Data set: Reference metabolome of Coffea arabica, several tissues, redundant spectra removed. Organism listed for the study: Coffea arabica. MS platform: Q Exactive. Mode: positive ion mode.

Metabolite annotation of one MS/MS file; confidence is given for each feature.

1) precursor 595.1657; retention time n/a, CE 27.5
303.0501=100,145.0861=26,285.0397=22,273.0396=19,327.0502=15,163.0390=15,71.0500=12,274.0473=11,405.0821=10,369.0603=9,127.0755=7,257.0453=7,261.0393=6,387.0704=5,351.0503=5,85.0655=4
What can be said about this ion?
Ion formula C27H31O15+; adduct and structure open. (p = 0.98).
Peak assignments: 71.0500 = C4H7O+ | 85.0655 = C5H9O+ | 127.0755 = C7H11O2+ | 145.0861 = C7H13O3+ | 163.0390 = C9H7O3+ | 257.0453 = C14H9O5+ | 261.0393 = C13H9O6+ | 273.0396 = C14H9O6+ | 274.0473 = C14H10O6+• | 285.0397 = C15H9O6+ | 303.0501 = C15H11O7+ | 327.0502 = C17H11O7+ | 369.0603 = C19H13O8+ | 405.0821 = C19H17O10+ (C8H14O5 lost)

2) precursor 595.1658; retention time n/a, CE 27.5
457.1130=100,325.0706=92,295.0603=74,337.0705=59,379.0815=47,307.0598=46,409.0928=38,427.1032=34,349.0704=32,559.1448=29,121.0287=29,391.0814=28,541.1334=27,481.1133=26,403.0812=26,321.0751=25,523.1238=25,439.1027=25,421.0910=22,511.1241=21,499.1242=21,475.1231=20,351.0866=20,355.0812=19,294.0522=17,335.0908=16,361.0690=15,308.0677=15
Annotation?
Neutral formula C27H30O15 ([M+H]+); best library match Vicenin 2, SMILES O=c1cc(-c2ccc(O)cc2)oc2c(C3OC(CO)C(O)C(O)C3O)c(O)c(C3OC(CO)C(O)C(O)C3O)c(O)c12. Alternative with the same formula: 5,7-dihydroxy-3-(4-hydroxyphenyl)-6,8-bis[3,4,5-trihydroxy-6-(hydroxymethyl)oxan-2-yl]chromen-4-one (O=c1c(-c2ccc(O)cc2)coc2c(C3OC(CO)C(O)C(O)C3O)c(O)c(C3OC(CO)C(O)C(O)C3O)c(O)c12). Class: Phenylpropanoids and polyketides > Flavonoids.
Peak assignments: 121.0287 = C7H5O2+ | 294.0522 = C17H10O5+• | 295.0603 = C17H11O5+ | 307.0598 = C18H11O5+ | 308.0677 = C18H12O5+• | 325.0706 = C18H13O6+ | 337.0705 = C19H13O6+ | 351.0866 = C20H15O6+ | 355.0812 = C19H15O7+ | 427.1032 = C22H19O9+ (C5H12O6 lost) | 457.1130 = C23H21O10+ (C4H10O5 lost) | 475.1231 = C23H23O11+ (C4H8O4 lost) | 481.1133 = C25H21O10+ (C2H10O5 lost) | 499.1242 = C25H23O11+ (C2H8O4 lost) | 511.1241 = C26H23O11+ (CH8O4 lost) | 523.1238 = C27H23O11+ (H8O4 lost) | 541.1334 = C27H25O12+ (3 H2O lost) | 559.1448 = C27H27O13+ (2 H2O lost)

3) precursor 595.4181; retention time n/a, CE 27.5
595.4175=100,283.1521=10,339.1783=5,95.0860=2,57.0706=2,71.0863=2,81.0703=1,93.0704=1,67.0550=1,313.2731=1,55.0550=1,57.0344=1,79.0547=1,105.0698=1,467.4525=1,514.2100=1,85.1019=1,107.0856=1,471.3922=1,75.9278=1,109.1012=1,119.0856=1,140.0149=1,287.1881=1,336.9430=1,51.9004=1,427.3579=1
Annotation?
Likely formula C32H60O8 ([M+Na]+, ion C32H60NaO8+). Class: Glycerolipids. (p = 0.96).
Peak assignments: 55.0550 = C4H7+ | 57.0344 = C3H5O+ | 57.0706 = C4H9+ | 67.0550 = C5H7+ | 71.0863 = C5H11+ | 79.0547 = C6H7+ | 81.0703 = C6H9+ | 85.1019 = C6H13+ | 93.0704 = C7H9+ | 95.0860 = C7H11+ | 105.0698 = C8H9+ | 107.0856 = C8H11+ | 109.1012 = C8H13+ | 119.0856 = C9H11+ | 283.1521 = C13H24NaO5+ | 339.1783 = C16H28NaO6+ | 427.3579 = C29H47O2+ (C3H13NaO6 lost) | 595.4175 = precursor

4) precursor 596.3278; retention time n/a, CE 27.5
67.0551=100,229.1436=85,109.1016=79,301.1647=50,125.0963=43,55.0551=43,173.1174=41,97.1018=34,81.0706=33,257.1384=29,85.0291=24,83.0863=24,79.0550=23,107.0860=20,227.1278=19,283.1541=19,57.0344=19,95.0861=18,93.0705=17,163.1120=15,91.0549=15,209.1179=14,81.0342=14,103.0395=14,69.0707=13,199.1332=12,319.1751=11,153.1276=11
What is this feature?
Likely formula C27H46O13 ([M+NH4]+, ion C27H50NO13+). (p = 0.93).
Peak assignments: 55.0551 = C4H7+ | 57.0344 = C3H5O+ | 67.0551 = C5H7+ | 69.0707 = C5H9+ | 79.0550 = C6H7+ | 81.0342 = C5H5O+ | 81.0706 = C6H9+ | 83.0863 = C6H11+ | 85.0291 = C4H5O2+ | 91.0549 = C7H7+ | 93.0705 = C7H9+ | 95.0861 = C7H11+ | 97.1018 = C7H13+ | 103.0395 = C4H7O3+ | 107.0860 = C8H11+ | 109.1016 = C8H13+ | 125.0963 = C8H13O+ | 153.1276 = C10H17O+ | 163.1120 = C11H15O+ | 173.1174 = C9H17O3+ | 199.1332 = C11H19O3+ | 209.1179 = C12H17O3+ | 227.1278 = C12H19O4+ | 229.1436 = C12H21O4+ | 257.1384 = C13H21O5+ | 283.1541 = C15H23O5+ | 301.1647 = C15H25O6+ | 319.1751 = C15H27O7+

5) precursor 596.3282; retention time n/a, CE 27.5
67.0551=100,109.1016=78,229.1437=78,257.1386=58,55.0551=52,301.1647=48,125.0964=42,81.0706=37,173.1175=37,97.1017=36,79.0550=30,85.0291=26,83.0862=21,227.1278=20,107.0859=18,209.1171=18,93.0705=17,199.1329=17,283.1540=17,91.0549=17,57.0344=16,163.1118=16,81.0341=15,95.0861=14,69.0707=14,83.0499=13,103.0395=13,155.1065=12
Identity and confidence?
Likely formula C27H46O13 ([M+NH4]+, ion C27H50NO13+). (p = 0.93).
Peak assignments: 55.0551 = C4H7+ | 57.0344 = C3H5O+ | 67.0551 = C5H7+ | 69.0707 = C5H9+ | 79.0550 = C6H7+ | 81.0341 = C5H5O+ | 81.0706 = C6H9+ | 83.0499 = C5H7O+ | 83.0862 = C6H11+ | 85.0291 = C4H5O2+ | 91.0549 = C7H7+ | 93.0705 = C7H9+ | 95.0861 = C7H11+ | 97.1017 = C7H13+ | 103.0395 = C4H7O3+ | 107.0859 = C8H11+ | 109.1016 = C8H13+ | 125.0964 = C8H13O+ | 155.1065 = C9H15O2+ | 163.1118 = C11H15O+ | 173.1175 = C9H17O3+ | 199.1329 = C11H19O3+ | 209.1171 = C12H17O3+ | 227.1278 = C12H19O4+ | 229.1437 = C12H21O4+ | 257.1386 = C13H21O5+ | 283.1540 = C15H23O5+ | 301.1647 = C15H25O6+

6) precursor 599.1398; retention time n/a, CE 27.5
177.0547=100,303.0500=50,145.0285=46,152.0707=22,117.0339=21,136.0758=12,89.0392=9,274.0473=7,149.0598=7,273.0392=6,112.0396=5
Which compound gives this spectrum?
Ion formula C29H27O14+; adduct and structure open. Class: Benzopyrans. (p = 1.00).
Peak assignments: 89.0392 = C7H5+ | 117.0339 = C8H5O+ | 145.0285 = C9H5O2+ | 149.0598 = C9H9O2+ | 177.0547 = C10H9O3+ | 273.0392 = C14H9O6+ | 303.0500 = C15H11O7+

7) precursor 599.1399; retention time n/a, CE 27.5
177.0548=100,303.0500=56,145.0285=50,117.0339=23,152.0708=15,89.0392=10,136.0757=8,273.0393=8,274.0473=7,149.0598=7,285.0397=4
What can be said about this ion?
Ion formula C29H27O14+; adduct and structure open. Class: Benzopyrans. (p = 1.00).
Peak assignments: 89.0392 = C7H5+ | 117.0339 = C8H5O+ | 145.0285 = C9H5O2+ | 149.0598 = C9H9O2+ | 177.0548 = C10H9O3+ | 273.0393 = C14H9O6+ | 285.0397 = C15H9O6+ | 303.0500 = C15H11O7+

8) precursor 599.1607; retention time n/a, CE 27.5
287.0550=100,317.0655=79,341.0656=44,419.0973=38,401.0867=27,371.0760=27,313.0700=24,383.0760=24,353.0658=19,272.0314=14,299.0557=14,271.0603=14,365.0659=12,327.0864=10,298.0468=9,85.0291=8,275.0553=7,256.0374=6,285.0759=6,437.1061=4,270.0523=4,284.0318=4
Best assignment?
Likely formula C26H30O16 ([M+H]+, ion C26H31O16+). Class: Benzopyrans. (p = 0.99).
Peak assignments: 85.0291 = C4H5O2+ | 271.0603 = C15H11O5+ | 272.0314 = C14H8O6+• | 275.0553 = C14H11O6+ | 285.0759 = C16H13O5+ | 287.0550 = C15H11O6+ | 299.0557 = C16H11O6+ | 317.0655 = C16H13O7+ | 327.0864 = C18H15O6+ | 341.0656 = C18H13O7+ | 371.0760 = C19H15O8+ | 401.0867 = C20H17O9+ (C6H14O7 lost) | 419.0973 = C20H19O10+ (C6H12O6 lost)

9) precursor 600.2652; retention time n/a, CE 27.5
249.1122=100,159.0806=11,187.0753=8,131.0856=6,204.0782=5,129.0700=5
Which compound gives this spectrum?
Likely formula C28H38O13 ([M+NH4]+, ion C28H42NO13+). Class: Lignan glycosides. (p = 1.00).
Possible structures for C28H38O13 [M+NH4]+ (probability): 0.26 Lyoniresinol 9'-glucoside, COc1cc(C2c3c(cc(OC)c(O)c3OC)CC(CO)C2COC2OC(CO)C(O)C(O)C2O)cc(OC)c1O | 0.07 Lyoniresinol 9-glucoside, COc1cc(C2c3c(cc(OC)c(O)c3OC)CC(COC3OC(CO)C(O)C(O)C3O)C2CO)cc(OC)c1O | 0.67 not listed
Peak assignments: 129.0700 = C10H9+ | 131.0856 = C10H11+ | 159.0806 = C11H11O+ | 187.0753 = C12H11O2+ | 249.1122 = C14H17O4+

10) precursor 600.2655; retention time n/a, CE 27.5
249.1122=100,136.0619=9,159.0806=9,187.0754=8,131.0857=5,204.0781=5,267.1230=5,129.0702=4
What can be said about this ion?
Likely formula C28H38O13 ([M+NH4]+, ion C28H42NO13+). Class: Lignan glycosides. (p = 1.00).
Possible structures for C28H38O13 [M+NH4]+ (probability): 0.26 Lyoniresinol 9'-glucoside, COc1cc(C2c3c(cc(OC)c(O)c3OC)CC(CO)C2COC2OC(CO)C(O)C(O)C2O)cc(OC)c1O | 0.07 Lyoniresinol 9-glucoside, COc1cc(C2c3c(cc(OC)c(O)c3OC)CC(COC3OC(CO)C(O)C(O)C3O)C2CO)cc(OC)c1O | 0.67 not listed
Peak assignments: 129.0702 = C10H9+ | 131.0857 = C10H11+ | 159.0806 = C11H11O+ | 187.0754 = C12H11O2+ | 249.1122 = C14H17O4+ | 267.1230 = C14H19O5+

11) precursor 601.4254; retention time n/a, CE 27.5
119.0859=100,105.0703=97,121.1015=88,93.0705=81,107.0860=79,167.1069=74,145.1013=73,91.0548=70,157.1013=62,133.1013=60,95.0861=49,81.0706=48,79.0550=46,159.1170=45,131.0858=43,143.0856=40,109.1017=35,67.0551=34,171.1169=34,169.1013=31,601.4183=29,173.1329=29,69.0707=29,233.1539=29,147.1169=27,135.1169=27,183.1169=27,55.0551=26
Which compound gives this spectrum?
Ion formula C40H57O4+; adduct and structure open. Class: Prenol lipids. (p = 0.99).
Peak assignments: 55.0551 = C4H7+ | 67.0551 = C5H7+ | 69.0707 = C5H9+ | 79.0550 = C6H7+ | 81.0706 = C6H9+ | 91.0548 = C7H7+ | 93.0705 = C7H9+ | 95.0861 = C7H11+ | 105.0703 = C8H9+ | 107.0860 = C8H11+ | 109.1017 = C8H13+ | 119.0859 = C9H11+ | 121.1015 = C9H13+ | 131.0858 = C10H11+ | 133.1013 = C10H13+ | 135.1169 = C10H15+ | 143.0856 = C11H11+ | 145.1013 = C11H13+ | 147.1169 = C11H15+ | 157.1013 = C12H13+ | 159.1170 = C12H15+ | 167.1069 = C10H15O2+ | 169.1013 = C13H13+ | 171.1169 = C13H15+ | 173.1329 = C13H17+ | 183.1169 = C14H15+ | 233.1539 = C15H21O2+

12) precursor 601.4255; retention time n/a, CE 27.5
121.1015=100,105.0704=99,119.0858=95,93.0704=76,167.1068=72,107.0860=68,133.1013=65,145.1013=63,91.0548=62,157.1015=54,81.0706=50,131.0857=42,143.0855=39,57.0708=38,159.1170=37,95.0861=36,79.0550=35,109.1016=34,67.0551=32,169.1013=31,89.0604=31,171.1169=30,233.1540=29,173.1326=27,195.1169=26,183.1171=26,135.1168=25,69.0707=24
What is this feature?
Ion formula C40H57O4+; adduct and structure open. Class: Prenol lipids. (p = 1.00).
Peak assignments: 57.0708 = C4H9+ | 67.0551 = C5H7+ | 69.0707 = C5H9+ | 79.0550 = C6H7+ | 81.0706 = C6H9+ | 91.0548 = C7H7+ | 93.0704 = C7H9+ | 95.0861 = C7H11+ | 105.0704 = C8H9+ | 107.0860 = C8H11+ | 109.1016 = C8H13+ | 119.0858 = C9H11+ | 121.1015 = C9H13+ | 131.0857 = C10H11+ | 133.1013 = C10H13+ | 135.1168 = C10H15+ | 143.0855 = C11H11+ | 145.1013 = C11H13+ | 157.1015 = C12H13+ | 159.1170 = C12H15+ | 167.1068 = C10H15O2+ | 169.1013 = C13H13+ | 171.1169 = C13H15+ | 173.1326 = C13H17+ | 183.1171 = C14H15+ | 195.1169 = C15H15+ | 233.1540 = C15H21O2+

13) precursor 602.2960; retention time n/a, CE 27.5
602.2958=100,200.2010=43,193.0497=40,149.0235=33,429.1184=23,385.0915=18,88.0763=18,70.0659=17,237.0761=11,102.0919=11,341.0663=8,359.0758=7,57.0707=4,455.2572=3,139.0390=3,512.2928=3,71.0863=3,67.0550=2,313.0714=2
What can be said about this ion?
Precursor ion composition C32H44NO10+; no structure assigned.
Peak assignments: 57.0707 = C4H9+ | 67.0550 = C5H7+ | 70.0659 = C4H8N+ | 71.0863 = C5H11+ | 88.0763 = C4H10NO+ | 102.0919 = C5H12NO+ | 139.0390 = C7H7O3+ | 149.0235 = C8H5O3+ | 193.0497 = C10H9O4+ | 200.2010 = C12H26NO+ | 237.0761 = C12H13O5+ | 313.0714 = C17H13O6+ | 341.0663 = C18H13O7+ | 359.0758 = C18H15O8+ | 385.0915 = C20H17O8+ | 429.1184 = C22H21O9+ (C10H23NO lost) | 602.2958 = precursor

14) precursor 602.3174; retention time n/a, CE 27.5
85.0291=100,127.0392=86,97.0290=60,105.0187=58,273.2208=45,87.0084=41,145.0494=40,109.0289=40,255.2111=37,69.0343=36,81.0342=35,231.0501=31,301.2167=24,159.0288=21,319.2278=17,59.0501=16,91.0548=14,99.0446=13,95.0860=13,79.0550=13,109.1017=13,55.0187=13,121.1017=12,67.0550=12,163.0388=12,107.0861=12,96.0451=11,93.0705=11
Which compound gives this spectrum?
Likely formula C29H44O12 ([M+NH4]+, ion C29H48NO12+). Class: Prenol lipids. (p = 0.99).
Peak assignments: 55.0187 = C3H3O+ | 59.0501 = C3H7O+ | 67.0550 = C5H7+ | 69.0343 = C4H5O+ | 79.0550 = C6H7+ | 81.0342 = C5H5O+ | 85.0291 = C4H5O2+ | 87.0084 = C3H3O3+ | 91.0548 = C7H7+ | 93.0705 = C7H9+ | 95.0860 = C7H11+ | 97.0290 = C5H5O2+ | 99.0446 = C5H7O2+ | 105.0187 = C3H5O4+ | 107.0861 = C8H11+ | 109.0289 = C6H5O2+ | 109.1017 = C8H13+ | 121.1017 = C9H13+ | 127.0392 = C6H7O3+ | 145.0494 = C6H9O4+ | 159.0288 = C6H7O5+ | 163.0388 = C9H7O3+ | 231.0501 = C9H11O7+ | 255.2111 = C19H27+ | 273.2208 = C19H29O+ | 301.2167 = C20H29O2+ | 319.2278 = C20H31O3+

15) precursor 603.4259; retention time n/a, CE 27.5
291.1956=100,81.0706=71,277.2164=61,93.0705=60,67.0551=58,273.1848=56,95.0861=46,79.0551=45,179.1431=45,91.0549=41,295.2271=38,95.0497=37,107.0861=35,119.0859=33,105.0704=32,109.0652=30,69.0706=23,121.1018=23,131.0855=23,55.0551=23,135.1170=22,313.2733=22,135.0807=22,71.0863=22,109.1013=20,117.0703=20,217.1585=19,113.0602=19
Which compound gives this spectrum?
Ion formula C36H59O7+; adduct and structure open. (p = 0.96).
Peak assignments: 55.0551 = C4H7+ | 67.0551 = C5H7+ | 69.0706 = C5H9+ | 71.0863 = C5H11+ | 79.0551 = C6H7+ | 81.0706 = C6H9+ | 91.0549 = C7H7+ | 93.0705 = C7H9+ | 95.0497 = C6H7O+ | 95.0861 = C7H11+ | 105.0704 = C8H9+ | 107.0861 = C8H11+ | 109.0652 = C7H9O+ | 109.1013 = C8H13+ | 113.0602 = C6H9O2+ | 117.0703 = C9H9+ | 119.0859 = C9H11+ | 121.1018 = C9H13+ | 131.0855 = C10H11+ | 135.0807 = C9H11O+ | 135.1170 = C10H15+ | 179.1431 = C12H19O+ | 217.1585 = C15H21O+ | 273.1848 = C18H25O2+ | 277.2164 = C18H29O2+ | 291.1956 = C18H27O3+ | 295.2271 = C18H31O3+ | 313.2733 = C19H37O3+

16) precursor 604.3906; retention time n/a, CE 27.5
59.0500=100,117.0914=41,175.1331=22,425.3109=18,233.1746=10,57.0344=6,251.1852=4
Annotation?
Likely formula C27H54O13 ([M+NH4]+, ion C27H58NO13+). Class: Organooxygen compounds. (p = 0.99).
Peak assignments: 57.0344 = C3H5O+ | 59.0500 = C3H7O+ | 117.0914 = C6H13O2+ | 175.1331 = C9H19O3+ | 233.1746 = C12H25O4+ | 251.1852 = C12H27O5+ | 425.3109 = C21H45O8+ (C6H13NO5 lost)

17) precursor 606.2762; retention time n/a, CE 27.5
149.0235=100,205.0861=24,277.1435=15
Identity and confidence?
Likely formula C27H40O14 ([M+NH4]+, ion C27H44NO14+). (p = 0.99).
Peak assignments: 149.0235 = C8H5O3+ | 205.0861 = C12H13O3+ | 277.1435 = C16H21O4+

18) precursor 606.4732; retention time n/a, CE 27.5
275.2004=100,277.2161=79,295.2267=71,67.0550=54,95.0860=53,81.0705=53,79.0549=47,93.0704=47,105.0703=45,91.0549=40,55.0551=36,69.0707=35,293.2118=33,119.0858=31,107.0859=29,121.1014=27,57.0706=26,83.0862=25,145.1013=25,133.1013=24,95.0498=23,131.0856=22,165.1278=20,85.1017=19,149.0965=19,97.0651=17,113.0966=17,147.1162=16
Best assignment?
Ion formula C36H64NO6+; adduct and structure open. (p = 0.96).
Peak assignments: 55.0551 = C4H7+ | 57.0706 = C4H9+ | 67.0550 = C5H7+ | 69.0707 = C5H9+ | 79.0549 = C6H7+ | 81.0705 = C6H9+ | 83.0862 = C6H11+ | 85.1017 = C6H13+ | 91.0549 = C7H7+ | 93.0704 = C7H9+ | 95.0498 = C6H7O+ | 95.0860 = C7H11+ | 97.0651 = C6H9O+ | 105.0703 = C8H9+ | 107.0859 = C8H11+ | 113.0966 = C7H13O+ | 119.0858 = C9H11+ | 121.1014 = C9H13+ | 131.0856 = C10H11+ | 133.1013 = C10H13+ | 145.1013 = C11H13+ | 147.1162 = C11H15+ | 149.0965 = C10H13O+ | 165.1278 = C11H17O+ | 275.2004 = C18H27O2+ | 277.2161 = C18H29O2+ | 293.2118 = C18H29O3+ | 295.2267 = C18H31O3+

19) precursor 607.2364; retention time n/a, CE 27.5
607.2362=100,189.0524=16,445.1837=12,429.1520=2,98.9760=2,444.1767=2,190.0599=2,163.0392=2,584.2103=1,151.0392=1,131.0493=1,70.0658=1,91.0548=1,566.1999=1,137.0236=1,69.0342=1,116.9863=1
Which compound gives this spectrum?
Likely formula C28H40O13 ([M+Na]+, ion C28H40NaO13+). Class: Lignan glycosides. (p = 0.92).
Possible structures for C28H40O13 [M+Na]+ (probability): 0.45 COc1cc(CC(CO)C(CO)Cc2cc(OC)c(OC3OC(CO)C(O)C(O)C3O)c(OC)c2)cc(OC)c1O | 0.04 COCC(Cc1cc(OC)c(O)c(OC)c1)C(COC1OC(CO)C(O)C(O)C1O)Cc1cc(O)c(O)c(OC)c1 | 0.03 COc1cc(CC(CO)C(COC2OC(CO)C(O)C(O)C2O)Cc2cc(OC)c(O)c(OC)c2)cc(OC)c1O | 0.48 not listed
Peak assignments: 69.0342 = C4H5O+ | 91.0548 = C7H7+ | 131.0493 = C9H7O+ | 137.0236 = C7H5O3+ | 151.0392 = C8H7O3+ | 163.0392 = C9H7O3+ | 189.0524 = C9H10NaO3+ | 190.0599 = C9H11NaO3+• | 429.1520 = C21H26NaO8+ (C7H14O5 lost) | 444.1767 = C22H29NaO8+• | 445.1837 = C22H30NaO8+ (C6H10O5 lost) | 607.2362 = precursor

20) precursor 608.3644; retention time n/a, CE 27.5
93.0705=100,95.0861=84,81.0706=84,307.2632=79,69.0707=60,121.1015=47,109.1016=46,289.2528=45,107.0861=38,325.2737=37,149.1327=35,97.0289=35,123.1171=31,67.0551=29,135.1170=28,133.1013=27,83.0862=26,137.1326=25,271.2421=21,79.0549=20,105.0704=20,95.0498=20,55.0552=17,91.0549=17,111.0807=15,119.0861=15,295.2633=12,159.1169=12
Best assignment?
Likely formula C29H50O12 ([M+NH4]+, ion C29H54NO12+). (p = 0.98).
Peak assignments: 55.0552 = C4H7+ | 67.0551 = C5H7+ | 69.0707 = C5H9+ | 79.0549 = C6H7+ | 81.0706 = C6H9+ | 83.0862 = C6H11+ | 91.0549 = C7H7+ | 93.0705 = C7H9+ | 95.0498 = C6H7O+ | 95.0861 = C7H11+ | 97.0289 = C5H5O2+ | 105.0704 = C8H9+ | 107.0861 = C8H11+ | 109.1016 = C8H13+ | 111.0807 = C7H11O+ | 119.0861 = C9H11+ | 121.1015 = C9H13+ | 123.1171 = C9H15+ | 133.1013 = C10H13+ | 135.1170 = C10H15+ | 137.1326 = C10H17+ | 149.1327 = C11H17+ | 159.1169 = C12H15+ | 271.2421 = C20H31+ | 289.2528 = C20H33O+ | 295.2633 = C19H35O2+ | 307.2632 = C20H35O2+ | 325.2737 = C20H37O3+

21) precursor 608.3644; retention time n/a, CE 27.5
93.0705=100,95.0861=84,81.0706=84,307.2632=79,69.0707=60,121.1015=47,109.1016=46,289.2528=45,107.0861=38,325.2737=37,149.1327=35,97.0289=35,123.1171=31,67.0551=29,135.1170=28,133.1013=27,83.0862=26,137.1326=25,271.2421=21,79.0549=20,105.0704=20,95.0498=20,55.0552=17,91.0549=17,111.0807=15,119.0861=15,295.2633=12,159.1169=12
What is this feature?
Likely formula C29H50O12 ([M+NH4]+, ion C29H54NO12+). (p = 0.98).
Peak assignments: 55.0552 = C4H7+ | 67.0551 = C5H7+ | 69.0707 = C5H9+ | 79.0549 = C6H7+ | 81.0706 = C6H9+ | 83.0862 = C6H11+ | 91.0549 = C7H7+ | 93.0705 = C7H9+ | 95.0498 = C6H7O+ | 95.0861 = C7H11+ | 97.0289 = C5H5O2+ | 105.0704 = C8H9+ | 107.0861 = C8H11+ | 109.1016 = C8H13+ | 111.0807 = C7H11O+ | 119.0861 = C9H11+ | 121.1015 = C9H13+ | 123.1171 = C9H15+ | 133.1013 = C10H13+ | 135.1170 = C10H15+ | 137.1326 = C10H17+ | 149.1327 = C11H17+ | 159.1169 = C12H15+ | 271.2421 = C20H31+ | 289.2528 = C20H33O+ | 295.2633 = C19H35O2+ | 307.2632 = C20H35O2+ | 325.2737 = C20H37O3+

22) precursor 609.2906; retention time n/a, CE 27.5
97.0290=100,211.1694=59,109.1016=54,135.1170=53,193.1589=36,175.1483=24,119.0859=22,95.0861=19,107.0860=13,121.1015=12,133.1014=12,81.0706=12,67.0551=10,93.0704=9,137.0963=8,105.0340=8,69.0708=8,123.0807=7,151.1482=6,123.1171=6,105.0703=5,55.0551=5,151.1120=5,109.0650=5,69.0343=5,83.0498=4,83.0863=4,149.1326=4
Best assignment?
Ion formula C31H45O12+; adduct and structure open. (p = 0.91).
Peak assignments: 55.0551 = C4H7+ | 67.0551 = C5H7+ | 69.0343 = C4H5O+ | 69.0708 = C5H9+ | 81.0706 = C6H9+ | 83.0498 = C5H7O+ | 83.0863 = C6H11+ | 93.0704 = C7H9+ | 95.0861 = C7H11+ | 97.0290 = C5H5O2+ | 105.0340 = C7H5O+ | 105.0703 = C8H9+ | 107.0860 = C8H11+ | 109.0650 = C7H9O+ | 109.1016 = C8H13+ | 119.0859 = C9H11+ | 121.1015 = C9H13+ | 123.0807 = C8H11O+ | 123.1171 = C9H15+ | 133.1014 = C10H13+ | 135.1170 = C10H15+ | 137.0963 = C9H13O+ | 149.1326 = C11H17+ | 151.1120 = C10H15O+ | 151.1482 = C11H19+ | 175.1483 = C13H19+ | 193.1589 = C13H21O+ | 211.1694 = C13H23O2+
